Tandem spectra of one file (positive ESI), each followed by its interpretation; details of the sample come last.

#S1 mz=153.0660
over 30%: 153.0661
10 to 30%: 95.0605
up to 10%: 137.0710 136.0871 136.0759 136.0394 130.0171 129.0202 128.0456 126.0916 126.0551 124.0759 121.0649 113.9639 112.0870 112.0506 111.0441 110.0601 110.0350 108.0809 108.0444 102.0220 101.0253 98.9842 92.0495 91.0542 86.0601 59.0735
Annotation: C7H9N2O2+; most likely C7H8N2O2 as [M+H]+. No structure assigned. Estimated probability 0.91. Eluted at 0.4 min.
Structure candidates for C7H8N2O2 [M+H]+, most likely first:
  34% N1-Methyl-2-pyridone-5-carboxamide, Cn1cc(C(N)=O)ccc1=O
  66% not listed
Assigned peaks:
  153.0661 = C7H9N2O2+ (precursor)
  136.0394 = C7H6NO2+ loss of NH3
  126.0551 = C6H8NO2+ loss of HCN
  111.0441 = C6H7O2+ loss of CH2N2
  110.0601 = C6H8NO+ loss of HNCO
  108.0444 = C6H6NO+ loss of CH3NO
  95.0605 = C5H7N2+ loss of C2H2O2
  92.0495 = C6H6N+ loss of CH3NO2
  86.0601 = C4H8NO+ loss of C3HNO

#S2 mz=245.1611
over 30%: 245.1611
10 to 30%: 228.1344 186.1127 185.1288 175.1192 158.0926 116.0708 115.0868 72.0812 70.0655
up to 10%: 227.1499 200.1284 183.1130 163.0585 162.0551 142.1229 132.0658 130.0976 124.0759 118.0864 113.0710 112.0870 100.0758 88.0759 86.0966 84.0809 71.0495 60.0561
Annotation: [M+H]+ of C10H20N4O3. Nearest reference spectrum C4:0 N-Acyl Arginine, CCCC(=O)NC(CCCN=C(N)N)C(=O)O; the fit is partial, so an isomer is as likely. Eluted at 0.4 min.
Assigned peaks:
  245.1611 = C10H21N4O3+ (precursor)
  228.1344 = C10H18N3O3+ loss of NH3
  227.1499 = C10H19N4O2+ loss of H2O
  186.1127 = C9H16NO3+ loss of CH5N3
  185.1288 = C9H17N2O2+ loss of CH4N2O
  175.1192 = C6H15N4O2+ loss of C4H6O
  158.0926 = C6H12N3O2+ loss of C4H9NO
  142.1229 = C8H16NO+
  130.0976 = C5H12N3O+
  116.0708 = C5H10NO2+
  115.0868 = C5H11N2O+
  113.0710 = C5H9N2O+
  112.0870 = C5H10N3+
  100.0758 = C5H10NO+
  88.0759 = C4H10NO+
  72.0812 = C4H10N+
  71.0495 = C4H7O+
  70.0655 = C4H8N+

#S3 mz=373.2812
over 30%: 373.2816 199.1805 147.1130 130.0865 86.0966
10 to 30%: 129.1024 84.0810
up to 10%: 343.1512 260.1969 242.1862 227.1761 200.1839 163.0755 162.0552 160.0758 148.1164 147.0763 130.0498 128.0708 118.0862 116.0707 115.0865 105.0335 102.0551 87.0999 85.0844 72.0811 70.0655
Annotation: Neutral formula C18H36N4O4 ([M+H]+); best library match isoleucylisoleucyllysine, SMILES CCC(C)C(N)C(=O)NC(C(=O)NC(CCCCN)C(=O)O)C(C)CC. Regioisomers cannot be ruled out by MS2. Eluted at 0.5 min.
Assigned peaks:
  373.2816 = C18H37N4O4+ (precursor)
  260.1969 = C12H26N3O3+
  242.1862 = C12H24N3O2+
  227.1761 = C12H23N2O2+
  199.1805 = C11H23N2O+
  147.1130 = C6H15N2O2+
  130.0865 = C6H12NO2+
  130.0498 = C5H8NO3+
  129.1024 = C6H13N2O+
  128.0708 = C6H10NO2+
  118.0862 = C5H12NO2+
  116.0707 = C5H10NO2+
  102.0551 = C4H8NO2+
  86.0966 = C5H12N+
  84.0810 = C5H10N+
  72.0811 = C4H10N+
  70.0655 = C4H8N+

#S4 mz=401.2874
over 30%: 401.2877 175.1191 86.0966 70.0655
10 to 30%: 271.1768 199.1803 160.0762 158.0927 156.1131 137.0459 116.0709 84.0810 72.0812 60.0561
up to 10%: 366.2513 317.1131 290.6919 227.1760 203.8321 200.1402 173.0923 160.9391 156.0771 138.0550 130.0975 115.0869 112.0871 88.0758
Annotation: isoleucylleucylarginine, CCC(C)C(N)C(=O)NC(CC(C)C)C(=O)NC(CCCN=C(N)N)C(=O)O or a close isomer (C18H36N6O4, [M+H]+). Class: Polypeptides. Estimated probability 0.95. Eluted at 0.5 min.
Structure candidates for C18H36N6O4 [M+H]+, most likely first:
  30% leucylleucylarginine, CC(C)CC(N)C(=O)NC(CC(C)C)C(=O)NC(CCCN=C(N)N)C(=O)O
  4% isoleucylleucylarginine, CCC(C)C(N)C(=O)NC(CC(C)C)C(=O)NC(CCCN=C(N)N)C(=O)O
  3% leucylisoleucylarginine, CCC(C)C(NC(=O)C(N)CC(C)C)C(=O)NC(CCCN=C(N)N)C(=O)O
  63% not listed
Assigned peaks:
  401.2877 = C18H37N6O4+ (precursor)
  366.2513 = C18H32N5O3+ loss of H2O + NH3
  271.1768 = C12H23N4O3+
  227.1760 = C12H23N2O2+
  200.1402 = C9H18N3O2+
  199.1803 = C11H23N2O+
  175.1191 = C6H15N4O2+
  173.0923 = C7H13N2O3+
  160.0762 = C10H10NO+
  158.0927 = C6H12N3O2+
  156.1131 = C7H14N3O+
  156.0771 = C6H10N3O2+
  138.0550 = C7H8NO2+
  137.0459 = C5H5N4O+
  130.0975 = C5H12N3O+
  116.0709 = C5H10NO2+
  115.0869 = C5H11N2O+
  112.0871 = C5H10N3+
  88.0758 = C4H10NO+
  86.0966 = C5H12N+
  84.0810 = C5H10N+
  72.0812 = C4H10N+
  70.0655 = C4H8N+

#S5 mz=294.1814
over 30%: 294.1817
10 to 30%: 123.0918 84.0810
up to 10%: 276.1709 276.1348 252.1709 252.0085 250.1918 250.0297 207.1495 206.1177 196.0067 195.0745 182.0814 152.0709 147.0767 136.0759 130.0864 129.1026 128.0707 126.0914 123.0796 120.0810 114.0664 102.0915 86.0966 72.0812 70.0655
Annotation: Best ion formula, uncertain: C15H24N3O3+. This ion alone may not settle the call. Estimated probability 0.89. Eluted at 0.5 min.
Assigned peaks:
  294.1817 = C15H24N3O3+ (precursor)
  276.1709 = C15H22N3O2+ loss of H2O
  252.1709 = C13H22N3O2+ loss of C2H2O
  250.1918 = C14H24N3O+ loss of CO2
  207.1495 = C12H19N2O+ loss of C3H5NO2
  206.1177 = C12H16NO2+ loss of C3H8N2O
  182.0814 = C9H12NO3+
  152.0709 = C8H10NO2+
  147.0767 = C5H11N2O3+
  136.0759 = C8H10NO+
  130.0864 = C6H12NO2+
  129.1026 = C6H13N2O+
  128.0707 = C6H10NO2+
  126.0914 = C7H12NO+
  123.0918 = C7H11N2+
  120.0810 = C8H10N+
  114.0664 = C4H8N3O+
  102.0915 = C5H12NO+
  86.0966 = C5H12N+
  84.0810 = C5H10N+
  72.0812 = C4H10N+
  70.0655 = C4H8N+

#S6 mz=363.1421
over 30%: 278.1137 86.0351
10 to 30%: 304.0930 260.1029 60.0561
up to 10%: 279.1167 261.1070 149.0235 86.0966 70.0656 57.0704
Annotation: Not annotated. Eluted at 0.6 min.

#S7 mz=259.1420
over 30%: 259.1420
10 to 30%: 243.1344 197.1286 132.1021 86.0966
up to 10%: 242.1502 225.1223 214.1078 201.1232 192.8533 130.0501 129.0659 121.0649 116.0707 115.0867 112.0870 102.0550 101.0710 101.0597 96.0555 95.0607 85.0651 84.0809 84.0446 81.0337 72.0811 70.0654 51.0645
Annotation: C13H20N2NaO2+; most likely C13H20N2O2 as [M+Na]+. No structure assigned. This ion alone may not settle the call. Estimated probability 0.91. Eluted at 0.6 min.
Assigned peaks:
  259.1420 = C13H20N2NaO2+ (precursor)
  214.1078 = C11H15N2NaO+•
  197.1286 = C10H17N2O2+ loss of C3H3Na
  132.1021 = C6H14NO2+
  129.0659 = C5H9N2O2+
  121.0649 = C8H9O+
  116.0707 = C5H10NO2+
  115.0867 = C5H11N2O+
  102.0550 = C4H8NO2+
  101.0710 = C4H9N2O+
  101.0597 = C5H9O2+
  95.0607 = C5H7N2+
  86.0966 = C5H12N+
  85.0651 = C5H9O+
  84.0809 = C5H10N+
  84.0446 = C4H6NO+
  81.0337 = C5H5O+
  72.0811 = C4H10N+
  70.0654 = C4H8N+

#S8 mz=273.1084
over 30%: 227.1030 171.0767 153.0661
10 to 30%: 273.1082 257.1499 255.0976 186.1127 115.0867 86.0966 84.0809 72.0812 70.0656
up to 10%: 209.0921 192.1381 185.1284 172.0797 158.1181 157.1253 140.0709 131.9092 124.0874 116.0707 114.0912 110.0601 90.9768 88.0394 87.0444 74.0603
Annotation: C11H17N2O6+; most likely C11H16N2O6 as [M+H]+. No structure assigned. Estimated probability 0.84. Eluted at 0.7 min.
Assigned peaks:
  273.1082 = C11H17N2O6+ (precursor)
  255.0976 = C11H15N2O5+ loss of H2O
  227.1030 = C10H15N2O4+ loss of CH2O2
  209.0921 = C10H13N2O3+ loss of CH2O2 + H2O
  186.1127 = C9H16NO3+ loss of C2HNO3
  185.1284 = C9H17N2O2+ loss of C2O4
  171.0767 = C7H11N2O3+
  158.1181 = C8H16NO2+
  153.0661 = C7H9N2O2+
  140.0709 = C7H10NO2+
  116.0707 = C5H10NO2+
  115.0867 = C5H11N2O+
  114.0912 = C6H12NO+
  110.0601 = C6H8NO+
  88.0394 = C3H6NO2+
  87.0444 = C4H7O2+
  86.0966 = C5H12N+
  84.0809 = C5H10N+
  74.0603 = C3H8NO+
  72.0812 = C4H10N+
  70.0656 = C4H8N+

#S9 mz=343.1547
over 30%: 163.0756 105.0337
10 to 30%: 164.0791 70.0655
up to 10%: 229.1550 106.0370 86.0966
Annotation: No annotation. Eluted at 0.9 min.

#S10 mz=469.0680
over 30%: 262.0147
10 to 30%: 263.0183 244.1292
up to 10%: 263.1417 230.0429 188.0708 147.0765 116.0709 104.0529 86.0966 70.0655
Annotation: Not annotated. Eluted at 1.8 min.

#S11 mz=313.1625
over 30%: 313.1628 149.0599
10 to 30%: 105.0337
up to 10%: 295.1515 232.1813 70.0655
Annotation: Unknown. Eluted at 1.9 min.

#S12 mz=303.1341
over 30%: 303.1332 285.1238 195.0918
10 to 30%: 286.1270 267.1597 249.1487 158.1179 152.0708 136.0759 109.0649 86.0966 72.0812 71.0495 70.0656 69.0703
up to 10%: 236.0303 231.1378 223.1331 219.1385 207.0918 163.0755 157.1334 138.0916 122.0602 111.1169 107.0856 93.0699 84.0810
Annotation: Best ion formula, uncertain: C16H19N2O4+. Estimated probability 0.57. Eluted at 2.1 min.
Assigned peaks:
  303.1332 = C16H19N2O4+ (precursor)
  285.1238 = C16H17N2O3+ loss of H2O
  231.1378 = C15H19O2+ loss of CN2O2
  219.1385 = C14H19O2+ loss of C2N2O2
  207.0918 = C14H11N2+ loss of C2H8O4
  195.0918 = C13H11N2+
  163.0755 = C10H11O2+
  152.0708 = C8H10NO2+
  138.0916 = C8H12NO+
  136.0759 = C8H10NO+
  122.0602 = C7H8NO+
  111.1169 = C8H15+
  109.0649 = C7H9O+
  107.0856 = C8H11+
  93.0699 = C7H9+
  86.0966 = C5H12N+
  84.0810 = C5H10N+
  72.0812 = C4H10N+
  71.0495 = C4H7O+
  70.0656 = C4H8N+
  69.0703 = C5H9+

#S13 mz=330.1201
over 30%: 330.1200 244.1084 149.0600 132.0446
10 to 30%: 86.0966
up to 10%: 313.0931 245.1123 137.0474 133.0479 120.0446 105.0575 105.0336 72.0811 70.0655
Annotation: Best ion formula, uncertain: C15H16N5O4+. Estimated probability 0.70. Eluted at 2.1 min.
Assigned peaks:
  330.1200 = C15H16N5O4+ (precursor)
  244.1084 = C13H14N3O2+ loss of C2H2N2O2
  149.0600 = C9H9O2+
  132.0446 = C8H6NO+
  105.0336 = C7H5O+

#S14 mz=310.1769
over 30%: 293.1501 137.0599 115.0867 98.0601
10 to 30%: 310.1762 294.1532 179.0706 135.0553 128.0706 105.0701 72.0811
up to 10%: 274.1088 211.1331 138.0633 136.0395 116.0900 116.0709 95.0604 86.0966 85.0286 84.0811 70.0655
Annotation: C15H24N3O4+; most likely C15H23N3O4 as [M+H]+. No structure assigned. Estimated probability 0.80. Eluted at 2.1 min.
Structure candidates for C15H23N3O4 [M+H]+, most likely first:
  12% COc1cc(CCC(=O)NCCCCNC(N)=O)ccc1O (in silico)
  88% not listed
Assigned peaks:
  310.1762 = C15H24N3O4+ (precursor)
  293.1501 = C15H21N2O4+ loss of NH3
  211.1331 = C12H19O3+ loss of C3H5N3O
  179.0706 = C10H11O3+
  137.0599 = C8H9O2+
  136.0395 = C7H6NO2+
  135.0553 = C7H7N2O+
  128.0706 = C6H10NO2+
  116.0709 = C5H10NO2+
  115.0867 = C5H11N2O+
  105.0701 = C8H9+
  98.0601 = C5H8NO+
  95.0604 = C5H7N2+
  86.0966 = C5H12N+
  85.0286 = C4H5O2+
  84.0811 = C5H10N+
  72.0811 = C4H10N+

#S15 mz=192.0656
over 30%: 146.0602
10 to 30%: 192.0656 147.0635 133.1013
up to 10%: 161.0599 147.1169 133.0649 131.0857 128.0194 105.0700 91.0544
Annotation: C10H10NO3+; most likely C10H9NO3 as [M+H]+. No structure assigned. Estimated probability 0.99. Eluted at 2.5 min.
Structure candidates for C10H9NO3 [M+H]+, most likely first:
  34% 5-hydroxyindole-3-acetic acid, O=C(O)Cc1c[nH]c2ccc(O)cc12
  12% (2-oxo-2,3-dihydro-1H-indol-3-yl)acetic acid, O=C(O)CC1C(O)=Nc2ccccc21
  54% not listed
Assigned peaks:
  192.0656 = C10H10NO3+ (precursor)
  146.0602 = C9H8NO+ loss of CH2O2
  133.0649 = C9H9O+ loss of CHNO2
  105.0700 = C8H9+ loss of C2HNO3

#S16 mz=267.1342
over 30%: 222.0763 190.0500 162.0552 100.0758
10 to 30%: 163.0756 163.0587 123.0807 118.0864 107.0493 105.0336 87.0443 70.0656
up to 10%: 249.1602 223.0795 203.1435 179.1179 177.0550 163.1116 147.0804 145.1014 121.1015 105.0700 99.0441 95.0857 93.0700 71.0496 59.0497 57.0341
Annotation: Composition C13H19N2O4+; not identified further. Estimated probability 0.97. Eluted at 2.6 min.
Assigned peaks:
  222.0763 = C11H12NO4+ loss of C2H7N
  190.0500 = C10H8NO3+ loss of C3H11NO
  179.1179 = C10H15N2O+ loss of C3H4O3
  177.0550 = C10H9O3+ loss of C3H10N2O
  163.1116 = C11H15O+
  163.0756 = C10H11O2+
  162.0552 = C9H8NO2+
  147.0804 = C10H11O+
  145.1014 = C11H13+
  123.0807 = C8H11O+
  121.1015 = C9H13+
  118.0864 = C5H12NO2+
  107.0493 = C7H7O+
  105.0700 = C8H9+
  105.0336 = C7H5O+
  100.0758 = C5H10NO+
  99.0441 = C5H7O2+
  95.0857 = C7H11+
  93.0700 = C7H9+
  87.0443 = C4H7O2+
  71.0496 = C4H7O+
  70.0656 = C4H8N+
  59.0497 = C3H7O+
  57.0341 = C3H5O+

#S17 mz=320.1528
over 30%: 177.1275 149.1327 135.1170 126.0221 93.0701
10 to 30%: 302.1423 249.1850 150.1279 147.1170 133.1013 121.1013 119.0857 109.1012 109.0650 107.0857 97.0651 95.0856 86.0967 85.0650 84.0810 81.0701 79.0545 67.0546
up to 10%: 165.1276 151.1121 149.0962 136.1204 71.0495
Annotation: Composition C14H26NO5S+; not identified further. Estimated probability 0.98. Eluted at 2.6 min.
Assigned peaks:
  302.1423 = C14H24NO4S+ loss of H2O
  177.1275 = C12H17O+
  165.1276 = C11H17O+
  151.1121 = C10H15O+
  150.1279 = C10H16N+
  149.1327 = C11H17+
  149.0962 = C10H13O+
  147.1170 = C11H15+
  135.1170 = C10H15+
  133.1013 = C10H13+
  126.0221 = C2H8NO3S+
  121.1013 = C9H13+
  119.0857 = C9H11+
  109.1012 = C8H13+
  109.0650 = C7H9O+
  107.0857 = C8H11+
  97.0651 = C6H9O+
  95.0856 = C7H11+
  93.0701 = C7H9+
  86.0967 = C5H12N+
  85.0650 = C5H9O+
  84.0810 = C5H10N+
  81.0701 = C6H9+
  79.0545 = C6H7+
  71.0495 = C4H7O+
  67.0546 = C5H7+

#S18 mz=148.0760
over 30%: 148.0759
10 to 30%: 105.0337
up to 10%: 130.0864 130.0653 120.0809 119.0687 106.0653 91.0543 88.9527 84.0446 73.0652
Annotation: Composition C9H10NO+; not identified further. Estimated probability 1.00. Eluted at 2.8 min.
Assigned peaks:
  148.0759 = C9H10NO+ (precursor)
  130.0653 = C9H8N+ loss of H2O
  120.0809 = C8H10N+ loss of CO
  106.0653 = C7H8N+ loss of C2H2O
  105.0337 = C7H5O+ loss of C2H5N
  84.0446 = C4H6NO+ loss of C5H4

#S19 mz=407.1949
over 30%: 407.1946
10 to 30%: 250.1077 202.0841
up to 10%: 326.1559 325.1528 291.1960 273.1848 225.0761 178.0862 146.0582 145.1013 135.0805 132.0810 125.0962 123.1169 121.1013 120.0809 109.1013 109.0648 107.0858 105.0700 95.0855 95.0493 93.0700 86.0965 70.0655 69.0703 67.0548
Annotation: C22H28N2NaO4+; most likely C22H28N2O4 as [M+Na]+. No structure assigned. This ion alone may not settle the call. Estimated probability 0.91. Eluted at 2.9 min.
Assigned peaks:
  407.1946 = C22H28N2NaO4+ (precursor)
  325.1528 = C17H22N2NaO3+ loss of C5H6O
  291.1960 = C18H27O3+
  273.1848 = C18H25O2+
  250.1077 = C13H16NO4+
  202.0841 = C10H13NNaO2+
  178.0862 = C10H12NO2+
  146.0582 = C7H9NNaO+
  145.1013 = C11H13+
  135.0805 = C9H11O+
  132.0810 = C9H10N+
  125.0962 = C8H13O+
  123.1169 = C9H15+
  121.1013 = C9H13+
  120.0809 = C8H10N+
  109.1013 = C8H13+
  109.0648 = C7H9O+
  107.0858 = C8H11+
  105.0700 = C8H9+
  95.0855 = C7H11+
  95.0493 = C6H7O+
  93.0700 = C7H9+
  86.0965 = C5H12N+
  70.0655 = C4H8N+
  69.0703 = C5H9+
  67.0548 = C5H7+

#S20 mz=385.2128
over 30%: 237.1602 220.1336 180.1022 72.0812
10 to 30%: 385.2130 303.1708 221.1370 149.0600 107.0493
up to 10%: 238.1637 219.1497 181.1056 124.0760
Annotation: Composition C22H29N2O4+; not identified further. Estimated probability 0.98. Eluted at 2.9 min.
Assigned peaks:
  385.2130 = C22H29N2O4+ (precursor)
  303.1708 = C17H23N2O3+ loss of C5H6O
  237.1602 = C13H21N2O2+
  220.1336 = C13H18NO2+
  219.1497 = C13H19N2O+
  180.1022 = C10H14NO2+
  149.0600 = C9H9O2+
  124.0760 = C7H10NO+
  107.0493 = C7H7O+
  72.0812 = C4H10N+

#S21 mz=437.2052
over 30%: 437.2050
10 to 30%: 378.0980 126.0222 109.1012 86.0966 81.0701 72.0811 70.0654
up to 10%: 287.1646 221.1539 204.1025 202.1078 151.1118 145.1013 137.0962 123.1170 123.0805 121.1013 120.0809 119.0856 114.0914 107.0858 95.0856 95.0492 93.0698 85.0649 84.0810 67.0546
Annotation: C23H30N2NaO5+; most likely C23H30N2O5 as [M+Na]+. No structure assigned. This ion alone may not settle the call. Estimated probability 0.93. Eluted at 2.9 min.
Assigned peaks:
  437.2050 = C23H30N2NaO5+ (precursor)
  287.1646 = C18H23O3+
  221.1539 = C14H21O2+
  204.1025 = C12H14NO2+
  202.1078 = C9H16NO4+
  151.1118 = C10H15O+
  145.1013 = C11H13+
  137.0962 = C9H13O+
  123.1170 = C9H15+
  123.0805 = C8H11O+
  121.1013 = C9H13+
  120.0809 = C8H10N+
  119.0856 = C9H11+
  114.0914 = C6H12NO+
  109.1012 = C8H13+
  107.0858 = C8H11+
  95.0856 = C7H11+
  95.0492 = C6H7O+
  93.0698 = C7H9+
  86.0966 = C5H12N+
  85.0649 = C5H9O+
  84.0810 = C5H10N+
  81.0701 = C6H9+
  72.0811 = C4H10N+
  70.0654 = C4H8N+
  67.0546 = C5H7+

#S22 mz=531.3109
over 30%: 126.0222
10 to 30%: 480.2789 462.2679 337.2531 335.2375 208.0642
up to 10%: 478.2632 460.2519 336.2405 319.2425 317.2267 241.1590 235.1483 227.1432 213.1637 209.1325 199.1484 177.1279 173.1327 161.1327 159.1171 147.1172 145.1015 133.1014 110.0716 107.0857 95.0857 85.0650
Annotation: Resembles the [M+NH4]+ spectrum of taurohyocholic acid (CC(CCC(=O)NCCS(=O)(=O)O)C1CCC2C3C(O)C(O)C4CC(O)CCC4(C)C3CCC12C, m/z 533.3255); the precursor differs by -H2. So [M+NH4]+ of C26H43NO7S. The scaffold is a hypothesis. Eluted at 3.0 min.
Assigned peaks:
  227.1432 = C16H19O+
  213.1637 = C16H21+
  208.0642 = C7H14NO4S+
  199.1484 = C15H19+
  177.1279 = C12H17O+
  173.1327 = C13H17+
  161.1327 = C12H17+
  159.1171 = C12H15+
  147.1172 = C11H15+
  145.1015 = C11H13+
  133.1014 = C10H13+
  126.0222 = C2H8NO3S+
  107.0857 = C8H11+
  95.0857 = C7H11+
  85.0650 = C5H9O+

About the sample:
Species: Mus musculus
MS platform: Q Exactive
Preparation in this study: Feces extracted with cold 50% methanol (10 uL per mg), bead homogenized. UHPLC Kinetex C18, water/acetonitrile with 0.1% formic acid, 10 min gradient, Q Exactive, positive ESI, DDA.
Material: feces
Method: C18 positive mode DDA Q Exactive
Title: Maternal Infant Mouse Antibiotics
Tags: antibiotics, milk
